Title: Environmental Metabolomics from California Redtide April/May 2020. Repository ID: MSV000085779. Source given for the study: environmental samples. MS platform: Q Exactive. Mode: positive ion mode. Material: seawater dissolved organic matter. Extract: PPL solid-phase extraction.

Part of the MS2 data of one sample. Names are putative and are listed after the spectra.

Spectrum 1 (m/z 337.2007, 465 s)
337.2000 | 959 C19H29O5+ precursor
319.2262 | 827
319.1906 | 108 C19H27O4+ (H2O lost)
301.1794 | 104 C19H25O3+ (2 H2O lost)
263.2003 | 111 C17H27O2+ (C2H2O3 lost)
235.1329 | 999 C14H19O3+ (C5H10O2 lost)
207.1380 | 180 C13H19O2+ (C6H10O3 lost)
189.1275 | 248 C13H17O+ (C6H12O4 lost)
175.1116 | 112 C12H15O+ (C7H14O4 lost)
151.0754 | 384 C9H11O2+ (C10H18O3 lost)
133.1014 | 136 C10H13+
123.0808 | 123 C8H11O+
121.1014 | 106 C9H13+
119.0858 | 117 C9H11+
109.0652 | 99 C7H9O+
107.0859 | 121 C8H11+
105.0703 | 107 C8H9+
97.0289 | 307 C5H5O2+
95.0861 | 103 C7H11+
93.0704 | 119 C7H9+
91.0547 | 96 C7H7+
81.0705 | 139 C6H9+
Spectrum 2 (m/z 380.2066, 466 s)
380.2114 | 139 C20H30NO6+ precursor
363.1803 | 367 C20H27O6+ (NH3 lost)
345.1696 | 999 C20H25O5+ (H2O + NH3 lost)
327.1590 | 513 C20H23O4+ (2 H2O + NH3 lost)
317.1744 | 117 C19H25O4+ (CH5NO2 lost)
309.1480 | 200 C20H21O3+ (H9NO3 lost)
299.1643 | 210 C19H23O3+ (CH7NO3 lost)
285.1478 | 201
281.1535 | 176 C19H21O2+ (CH9NO4 lost)
267.1373 | 116
191.0705 | 178 C11H11O3+ (C9H19NO3 lost)
173.0961 | 98 C12H13O+
161.0962 | 132 C11H13O+
149.0599 | 295 C9H9O2+
137.0962 | 105 C9H13O+
135.0805 | 111 C9H11O+
109.0652 | 123 C7H9O+
107.0859 | 130 C8H11+
105.0703 | 135 C8H9+
95.0861 | 121 C7H11+
93.0704 | 148 C7H9+
81.0706 | 142 C6H9+
Spectrum 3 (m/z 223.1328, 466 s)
223.1327 | 625 C13H19O3+ precursor
205.1224 | 153 C13H17O2+ (H2O lost)
181.1223 | 606 C11H17O2+ (C2H2O lost)
177.1274 | 121 C12H17O+ (CH2O2 lost)
177.0733 | 90
165.0911 | 149 C10H13O2+ (C3H6O lost)
163.1117 | 170 C11H15O+ (C2H4O2 lost)
163.0576 | 135
159.1169 | 85 C12H15+ (CH2O2 + H2O lost)
145.1012 | 89 C11H13+ (C2H6O3 lost)
139.1118 | 279 C9H15O+ (C4H4O2 lost)
139.0754 | 110 C8H11O2+ (C5H8O lost)
135.1169 | 69 C10H15+ (C3H4O3 lost)
125.0963 | 999 C8H13O+ (C5H6O2 lost)
121.1014 | 111 C9H13+ (C4H6O3 lost)
109.1015 | 75 C8H13+ (C5H6O3 lost)
107.0859 | 823 C8H11+ (C5H8O3 lost)
95.0860 | 78 C7H11+ (C6H8O3 lost)
85.0290 | 416 C4H5O2+ (C9H14O lost)
83.0861 | 284 C6H11+ (C7H8O3 lost)
83.0498 | 96 C5H7O+ (C8H12O2 lost)
81.0705 | 86 C6H9+ (C7H10O3 lost)
Spectrum 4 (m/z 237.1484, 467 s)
237.1476 | 78 C14H21O3+ precursor
219.1380 | 999 C14H19O2+ (H2O lost)
191.1430 | 112 C13H19O+ (CH2O2 lost)
173.1325 | 547 C13H17+ (CH2O2 + H2O lost)
163.0753 | 66 C10H11O2+ (C4H10O lost)
145.1012 | 136 C11H13+ (C3H8O3 lost)
131.0857 | 109 C10H11+ (C4H10O3 lost)
119.0857 | 43 C9H11+ (C5H10O3 lost)
Spectrum 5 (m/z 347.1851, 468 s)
347.1834 | 999 C20H27O5+ precursor
329.1747 | 298 C20H25O4+ (H2O lost)
311.1642 | 183 C20H23O3+ (2 H2O lost)
301.1796 | 157
161.0959 | 141 C11H13O+ (C9H14O4 lost)
157.1011 | 165 C12H13+ (C8H14O5 lost)
147.0805 | 152 C10H11O+
147.0569 | 185
145.1012 | 188 C11H13+
143.0856 | 141 C11H11+
133.1014 | 189 C10H13+
131.0856 | 177 C10H11+
121.0651 | 155 C8H9O+
119.0858 | 211 C9H11+
109.0651 | 193 C7H9O+
107.0859 | 191 C8H11+
105.0703 | 217 C8H9+
95.0496 | 174 C6H7O+
93.0704 | 234 C7H9+
91.0547 | 214 C7H7+
81.0705 | 277 C6H9+
79.0548 | 192 C6H7+
Spectrum 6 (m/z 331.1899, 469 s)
331.1890 | 999 C20H27O4+ precursor
313.1798 | 325
295.1692 | 202
207.1013 | 662
189.0908 | 190 C12H13O2+ (C8H14O2 lost)
161.0962 | 335 C11H13O+ (C9H14O3 lost)
147.0806 | 193 C10H11O+ (C10H16O3 lost)
145.1013 | 180 C11H13+ (C9H14O4 lost)
143.0856 | 187 C11H11+ (C9H16O4 lost)
133.1013 | 200 C10H13+ (C10H14O4 lost)
131.0857 | 185 C10H11+
125.0962 | 376
121.0651 | 205 C8H9O+
119.0858 | 276 C9H11+
107.0859 | 452 C8H11+
105.0703 | 274 C8H9+
95.0860 | 243 C7H11+
95.0495 | 172 C6H7O+
93.0704 | 226 C7H9+
91.0548 | 197 C7H7+
81.0705 | 244 C6H9+
79.0549 | 189 C6H7+
Spectrum 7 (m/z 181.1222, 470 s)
181.1223 | 999 C11H17O2+ precursor
163.1117 | 204 C11H15O+ (H2O lost)
153.1274 | 13 C10H17O+ (CO lost)
145.1013 | 56 C11H13+ (2 H2O lost)
139.0754 | 38 C8H11O2+ (C3H6 lost)
139.0390 | 42
135.1169 | 204 C10H15+ (CH2O2 lost)
135.0808 | 18
125.0599 | 54 C7H9O2+ (C4H8 lost)
123.0806 | 28 C8H11O+ (C3H6O lost)
121.1014 | 86 C9H13+ (C2H4O2 lost)
121.0650 | 23 C8H9O+ (C3H8O lost)
119.0858 | 16 C9H11+ (C2H6O2 lost)
107.0859 | 113 C8H11+ (C3H6O2 lost)
97.0653 | 14 C6H9O+ (C5H8O lost)
95.0860 | 57 C7H11+ (C4H6O2 lost)
95.0496 | 33
93.0704 | 50 C7H9+ (C4H8O2 lost)
83.0861 | 17 C6H11+ (C5H6O2 lost)
83.0497 | 14
81.0705 | 23 C6H9+ (C5H8O2 lost)
79.0549 | 18 C6H7+ (C5H10O2 lost)
Spectrum 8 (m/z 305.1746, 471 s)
305.1740 | 999 C18H25O4+ precursor
287.1643 | 424 C18H23O3+ (H2O lost)
269.1537 | 206 C18H21O2+ (2 H2O lost)
257.1292 | 203
247.1327 | 217 C15H19O3+ (C3H6O lost)
246.1369 | 217
245.1529 | 187
245.1151 | 342
161.0962 | 268 C11H13O+ (C7H12O3 lost)
145.1013 | 209 C11H13+ (C7H12O4 lost)
143.0859 | 194 C11H11+ (C7H14O4 lost)
131.0856 | 232 C10H11+ (C8H14O4 lost)
119.0857 | 229 C9H11+ (C9H14O4 lost)
109.0651 | 242 C7H9O+ (C11H16O3 lost)
107.0858 | 233 C8H11+ (C10H14O4 lost)
105.0703 | 228 C8H9+
95.0860 | 186 C7H11+
95.0497 | 188 C6H7O+
93.0704 | 277 C7H9+
91.0547 | 212 C7H7+
81.0705 | 257 C6H9+
79.0549 | 232 C6H7+
Spectrum 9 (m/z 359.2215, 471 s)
359.2229 | 857 C22H31O4+ precursor
256.2269 | 899
157.1012 | 474 C12H13+
147.0805 | 498 C10H11O+
145.1012 | 721 C11H13+
143.0859 | 546 C11H11+
135.0805 | 499 C9H11O+
133.1013 | 607 C10H13+
131.0856 | 784 C10H11+
129.0702 | 526 C10H9+
121.0650 | 521 C8H9O+
119.0858 | 959 C9H11+
117.0702 | 704 C9H9+
109.0651 | 696 C7H9O+
107.0859 | 657 C8H11+
105.0702 | 999 C8H9+
95.0861 | 689 C7H11+
95.0496 | 507 C6H7O+
93.0704 | 880 C7H9+
91.0547 | 806 C7H7+
81.0705 | 868 C6H9+
79.0549 | 822 C6H7+
Spectrum 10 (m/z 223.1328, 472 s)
223.1328 | 818 C13H19O3+ precursor
205.1223 | 198 C13H17O2+ (H2O lost)
181.1223 | 598 C11H17O2+ (C2H2O lost)
177.1273 | 98 C12H17O+ (CH2O2 lost)
177.0733 | 139
165.0911 | 151 C10H13O2+ (C3H6O lost)
163.1118 | 213 C11H15O+ (C2H4O2 lost)
163.0576 | 215
159.1169 | 95 C12H15+ (CH2O2 + H2O lost)
145.1012 | 114 C11H13+ (C2H6O3 lost)
139.1118 | 229 C9H15O+ (C4H4O2 lost)
139.0755 | 119 C8H11O2+ (C5H8O lost)
135.1169 | 90 C10H15+ (C3H4O3 lost)
125.0963 | 999 C8H13O+ (C5H6O2 lost)
121.1014 | 141 C9H13+ (C4H6O3 lost)
109.1015 | 112 C8H13+ (C5H6O3 lost)
107.0859 | 827 C8H11+ (C5H8O3 lost)
95.0860 | 104 C7H11+ (C6H8O3 lost)
85.0290 | 466 C4H5O2+ (C9H14O lost)
83.0861 | 273 C6H11+ (C7H8O3 lost)
83.0498 | 114 C5H7O+ (C8H12O2 lost)
81.0705 | 110 C6H9+ (C7H10O3 lost)
Spectrum 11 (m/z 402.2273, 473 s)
402.2304 | 289 C23H32NO5+ precursor
384.2171 | 912 C23H30NO4+ (H2O lost)
366.2063 | 161 C23H28NO3+ (2 H2O lost)
308.1996 | 166 C18H28O4+•
291.1743 | 215 C21H23O+ (C2H9NO4 lost)
181.1008 | 171 C14H13+
169.1011 | 288 C13H13+
161.1325 | 235 C12H17+
161.0960 | 383 C11H13O+
147.0805 | 221 C10H11O+
143.0854 | 161 C11H11+
135.0805 | 999 C9H11O+
133.1012 | 196 C10H13+
131.0856 | 274 C10H11+
129.0700 | 188 C10H9+
120.0811 | 252 C8H10N+
119.0858 | 172 C9H11+
117.0702 | 245 C9H9+
107.0859 | 230 C8H11+
105.0702 | 223 C8H9+
91.0547 | 714 C7H7+
81.0705 | 165 C6H9+
Spectrum 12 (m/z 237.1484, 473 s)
237.1480 | 477 C14H21O3+ precursor
219.1379 | 999 C14H19O2+ (H2O lost)
201.1273 | 63 C14H17O+ (2 H2O lost)
191.1431 | 170 C13H19O+ (CH2O2 lost)
191.1067 | 52 C12H15O2+ (C2H6O lost)
179.1066 | 67 C11H15O2+ (C3H6O lost)
177.1273 | 119 C12H17O+ (C2H4O2 lost)
177.0914 | 56 C11H13O2+ (C3H8O lost)
175.1119 | 51 C12H15O+ (C2H6O2 lost)
173.1325 | 552 C13H17+ (CH2O2 + H2O lost)
163.0754 | 73 C10H11O2+ (C4H10O lost)
159.1168 | 101 C12H15+ (C2H6O3 lost)
145.1012 | 145 C11H13+ (C3H8O3 lost)
135.0806 | 68 C9H11O+ (C5H10O2 lost)
133.1012 | 52 C10H13+ (C4H8O3 lost)
131.0856 | 142 C10H11+ (C4H10O3 lost)
121.1014 | 65 C9H13+ (C5H8O3 lost)
119.0857 | 65 C9H11+ (C5H10O3 lost)
107.0859 | 78 C8H11+ (C6H10O3 lost)
95.0860 | 59 C7H11+ (C7H10O3 lost)
93.0704 | 66 C7H9+ (C7H12O3 lost)
81.0705 | 52 C6H9+ (C8H12O3 lost)
Spectrum 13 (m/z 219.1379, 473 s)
219.1369 | 999 C14H19O2+ precursor
201.1274 | 238 C14H17O+ (H2O lost)
201.0900 | 114
191.1430 | 255 C13H19O+ (CO lost)
177.0906 | 146 C11H13O2+ (C3H6 lost)
173.1325 | 816 C13H17+ (CH2O2 lost)
173.0962 | 132 C12H13O+ (C2H6O lost)
163.0753 | 180 C10H11O2+ (C4H8 lost)
159.1169 | 308 C12H15+ (C2H4O2 lost)
159.0805 | 207 C11H11O+ (C3H8O lost)
145.1012 | 417 C11H13+ (C3H6O2 lost)
135.0805 | 122 C9H11O+ (C5H8O lost)
131.0857 | 417 C10H11+ (C4H8O2 lost)
121.1012 | 145 C9H13+ (C5H6O2 lost)
121.0650 | 124 C8H9O+ (C6H10O lost)
119.0857 | 168 C9H11+ (C5H8O2 lost)
117.0701 | 143 C9H9+ (C5H10O2 lost)
107.0858 | 117 C8H11+ (C6H8O2 lost)
105.0702 | 168 C8H9+ (C6H10O2 lost)
93.0704 | 120 C7H9+ (C7H10O2 lost)
91.0548 | 145 C7H7+ (C7H12O2 lost)
81.0705 | 119 C6H9+ (C8H10O2 lost)
Spectrum 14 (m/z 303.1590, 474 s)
303.1582 | 999 C18H23O4+ precursor
285.1488 | 294 C18H21O3+ (H2O lost)
257.1539 | 206
173.0962 | 161 C12H13O+ (C6H10O3 lost)
159.1165 | 177 C12H15+ (C6H8O4 lost)
157.1008 | 159 C12H13+ (C6H10O4 lost)
145.1011 | 210 C11H13+ (C7H10O4 lost)
135.0805 | 151 C9H11O+ (C9H12O3 lost)
133.1011 | 152 C10H13+ (C8H10O4 lost)
131.0856 | 167 C10H11+ (C8H12O4 lost)
121.1014 | 161 C9H13+ (C9H10O4 lost)
119.0858 | 227 C9H11+ (C9H12O4 lost)
117.0702 | 160 C9H9+ (C9H14O4 lost)
109.0651 | 209
107.0859 | 237 C8H11+ (C10H12O4 lost)
105.0702 | 230 C8H9+ (C10H14O4 lost)
95.0860 | 193 C7H11+
95.0497 | 167 C6H7O+
93.0704 | 216 C7H9+
91.0548 | 201 C7H7+
81.0705 | 254 C6H9+
79.0549 | 206 C6H7+
Spectrum 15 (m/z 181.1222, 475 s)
181.1223 | 999 C11H17O2+ precursor
166.0738 | 25
163.1117 | 272 C11H15O+ (H2O lost)
145.1013 | 94 C11H13+ (2 H2O lost)
139.0755 | 41 C8H11O2+ (C3H6 lost)
139.0390 | 32
135.1169 | 230 C10H15+ (CH2O2 lost)
135.0806 | 68
125.0599 | 151 C7H9O2+ (C4H8 lost)
123.0807 | 45 C8H11O+ (C3H6O lost)
121.1014 | 165 C9H13+ (C2H4O2 lost)
121.0650 | 51 C8H9O+ (C3H8O lost)
119.0857 | 22 C9H11+ (C2H6O2 lost)
111.0444 | 184 C6H7O2+ (C5H10 lost)
107.0859 | 157 C8H11+ (C3H6O2 lost)
97.0653 | 28 C6H9O+ (C5H8O lost)
95.0860 | 73 C7H11+ (C4H6O2 lost)
95.0496 | 43
93.0704 | 82 C7H9+ (C4H8O2 lost)
83.0497 | 41
81.0705 | 36 C6H9+ (C5H8O2 lost)
79.0549 | 32 C6H7+ (C5H10O2 lost)
Spectrum 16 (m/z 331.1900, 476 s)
331.1895 | 999 C20H27O4+ precursor
313.1800 | 239 C20H25O3+ (H2O lost)
203.1068 | 213 C13H15O2+ (C7H12O2 lost)
163.1116 | 143 C11H15O+ (C9H12O3 lost)
161.0959 | 162 C11H13O+ (C9H14O3 lost)
159.0804 | 129 C11H11O+ (C9H16O3 lost)
147.0806 | 148 C10H11O+ (C10H16O3 lost)
145.1013 | 145 C11H13+ (C9H14O4 lost)
143.0854 | 124 C11H11+ (C9H16O4 lost)
135.0803 | 150 C9H11O+ (C11H16O3 lost)
133.1013 | 146 C10H13+ (C10H14O4 lost)
131.0857 | 147 C10H11+
121.0650 | 139 C8H9O+
119.0857 | 170 C9H11+
109.0652 | 152 C7H9O+
107.0858 | 216 C8H11+
105.0702 | 163 C8H9+
95.0861 | 177 C7H11+
93.0704 | 177 C7H9+
91.0547 | 141 C7H7+
81.0705 | 200 C6H9+
79.0548 | 127 C6H7+
Spectrum 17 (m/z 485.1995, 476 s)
485.1992 | 999 C21H34NaO11+ precursor
399.1624 | 102 C17H28NaO9+ (C4H6O2 lost)
381.1516 | 100 C17H26NaO8+ (C4H8O3 lost)
313.1257 | 148 C13H22NaO7+ (C8H12O4 lost)
299.1099 | 105 C12H20NaO7+ (C9H14O4 lost)
295.1149 | 222 C13H20NaO6+ (C8H14O5 lost)
281.0993 | 159 C12H18NaO6+
227.0887 | 64 C9H16NaO5+
213.0731 | 87 C8H14NaO5+
209.0788 | 82 C9H14NaO4+
195.0629 | 162 C8H12NaO4+
147.0810 | 40 C10H11O+
133.1012 | 44 C10H13+
131.0857 | 43 C10H11+
119.0859 | 56 C9H11+
109.0654 | 41 C7H9O+
105.0700 | 50 C8H9+
95.0496 | 44 C6H7O+
93.0703 | 64 C7H9+
91.0546 | 49 C7H7+
81.0705 | 59 C6H9+
79.0547 | 45 C6H7+
Spectrum 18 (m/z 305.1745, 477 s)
305.1736 | 999 C18H25O4+ precursor
287.1644 | 349 C18H23O3+ (H2O lost)
269.1538 | 156 C18H21O2+ (2 H2O lost)
257.1290 | 201
247.1327 | 371 C15H19O3+ (C3H6O lost)
161.0965 | 181 C11H13O+ (C7H12O3 lost)
159.1169 | 168 C12H15+ (C6H10O4 lost)
145.1011 | 178 C11H13+ (C7H12O4 lost)
143.0856 | 172 C11H11+ (C7H14O4 lost)
135.0804 | 170 C9H11O+ (C9H14O3 lost)
131.0857 | 199 C10H11+ (C8H14O4 lost)
121.0649 | 168 C8H9O+ (C10H16O3 lost)
119.0858 | 195 C9H11+ (C9H14O4 lost)
109.0651 | 314 C7H9O+ (C11H16O3 lost)
107.0859 | 250 C8H11+ (C10H14O4 lost)
105.0703 | 240 C8H9+
95.0860 | 166 C7H11+
95.0497 | 159 C6H7O+
93.0704 | 249 C7H9+
91.0547 | 176 C7H7+
81.0706 | 228 C6H9+
79.0549 | 170 C6H7+
Spectrum 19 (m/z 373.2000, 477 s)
373.1995 | 999 C22H29O5+ precursor
355.1904 | 104
161.0961 | 90 C11H13O+
147.0805 | 93 C10H11O+
145.1012 | 104 C11H13+
143.0858 | 85 C11H11+
135.0804 | 89 C9H11O+
131.0857 | 112 C10H11+
129.0701 | 88 C10H9+
121.0652 | 83 C8H9O+
119.0857 | 110 C9H11+
117.0702 | 95 C9H9+
109.0652 | 112 C7H9O+
107.0859 | 104 C8H11+
107.0495 | 99 C7H7O+
105.0704 | 135 C8H9+
95.0861 | 101 C7H11+
95.0496 | 91 C6H7O+
93.0705 | 121 C7H9+
91.0547 | 112 C7H7+
81.0705 | 133 C6H9+
79.0549 | 124 C6H7+
Spectrum 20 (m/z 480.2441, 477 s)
273.1336 | 212 C13H21O6+
259.1173 | 289 C12H19O6+
191.0913 | 243 C8H15O5+
187.0965 | 111 C9H15O4+
173.0813 | 349 C8H13O4+
169.0863 | 379 C9H13O3+
155.0703 | 976 C8H11O3+
145.1019 | 127 C11H13+
135.0806 | 109 C9H11O+
131.0851 | 127 C10H11+
119.0859 | 125 C9H11+
109.0650 | 135 C7H9O+
105.0703 | 185 C8H9+
105.0551 | 149 C4H9O3+
101.0602 | 425 C5H9O2+
95.0859 | 107 C7H11+
95.0494 | 116 C6H7O+
93.0703 | 139 C7H9+
87.0446 | 868 C4H7O2+
83.0497 | 999 C5H7O+
81.0704 | 128 C6H9+
79.0548 | 136 C6H7+

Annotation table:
1 (337.2007): Ion formula C19H29O5+; adduct and structure open. Estimated probability 1.00.
2 (380.2066): Ion C20H30NO6+, likely [M+NH4]+ of C20H26O6; structure open. Estimated probability 0.96.
3 (223.1328): Ion formula C13H19O3+; adduct and structure open. Estimated probability 1.00.
4 (237.1484): Ion C14H21O3+, likely [M+H]+ of C14H20O3; structure open. Estimated probability 0.97.
5 (347.1851): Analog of 5-[2-(furan-3-yl)ethyl]-8a-(hydroxymethyl)-5,6-dimethyl-3,4,4a,6,7,8-hexahydronaphthalene-1-carboxylic acid (CC1CCC2(CO)C(C(=O)O)=CCCC2C1(C)CCc1ccoc1); mass difference +13.9793, +O -H2. (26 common, 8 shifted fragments) Ion C20H27O5+, neutral C20H26O5. Treat the relationship as a lead only.
6 (331.1899): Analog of 4-Androsten-11beta-ol-3,17-dione (CC12CC(O)C3C(CCC4=CC(=O)CCC43C)C1CCC2=O); mass difference +27.9949, +CO. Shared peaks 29, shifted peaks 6. So [M+H]+ of C20H26O4. The link is tentative.
7 (181.1222): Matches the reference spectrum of Dihydroactinidiolide. Formula C11H16O2, ion [M+H]+, structure CC1(C)CCCC2(C)OC(=O)C=C12. May be an in-source fragment of 3.
8 (305.1746): Ion formula C18H25O4+; adduct and structure open. Estimated probability 0.99.
9 (359.2215): Ion C22H31O4+, likely [M+H]+ of C22H30O4; structure open.
Candidates for C22H30O4 [M+H]+, with the chance of each: Canrenoic acid, CC12CCC(=O)C=C1C=CC1C2CCC2(C)C1CCC2(O)CCC(=O)O, p=0.24; 13-epi-13-J4-NeuroP, CCC1C(=O)C=CC1C=CC(O)CC=CCC=CCC=CCCC(=O)O, p=0.04; other, p=0.72
10 (223.1328): Ion formula C13H19O3+; adduct and structure open. Estimated probability 1.00.
11 (402.2273): Ion formula C23H32NO5+; adduct and structure open. Estimated probability 0.97.
12 (237.1484): Ion C14H21O3+, likely [M+H]+ of C14H20O3; structure open.
13 (219.1379): Ion formula C14H19O2+; adduct and structure open.
14 (303.1590): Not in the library, but it fragments like 5-[2-(furan-3-yl)ethyl]-8a-(hydroxymethyl)-5,6-dimethyl-3,4,4a,6,7,8-hexahydronaphthalene-1-carboxylic acid (CC1CCC2(CO)C(C(=O)O)=CCCC2C1(C)CCc1ccoc1) offset by -30.0470 = -C2H6. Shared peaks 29, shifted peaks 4. That gives C18H22O4 ([M+H]+). Treat the relationship as a lead only.
15 (181.1222): Formula C11H16O2, ion [M+H]+. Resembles Dihydroactinidiolide (CC1(C)CCCC2(C)OC(=O)C=C12) but not peak for peak; possibly an isomer. Compound class: Organoheterocyclic compounds > Benzofurans. Co-elutes with 10, which gives this ion as a fragment: possibly formed in the source.
16 (331.1900): Ion formula C20H27O4+; adduct and structure open. Estimated probability 1.00.
17 (485.1995): Ion C21H34NaO11+, likely [M+Na]+ of C21H34O11; structure open. Likely class: Carboxylic acids and derivatives. Estimated probability 0.99.
Candidates for C21H34O11 [M+Na]+, with the chance of each: COC(=O)CC(C)OC(=O)CC(C)OC(=O)CC(C)OC(=O)CC(C)OC(=O)CC(C)O (in silico), p=0.13; other, p=0.87
18 (305.1745): Ion formula C18H25O4+; adduct and structure open.
19 (373.2000): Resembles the [M+H]+ spectrum of Canrenoic acid (CC12CCC(=O)C=C1C=CC1C2CCC2(C)C1CCC2(O)CCC(=O)O, m/z 359.2217); the precursor differs by +O -H2. (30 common, 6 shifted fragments) Formula C22H28O5, [M+H]+. Treat the relationship as a lead only.
20 (480.2441): Ion C21H38NO11+, likely [M+NH4]+ of C21H34O11; structure open. Likely class: Carboxylic acids and derivatives. Estimated probability 0.96.
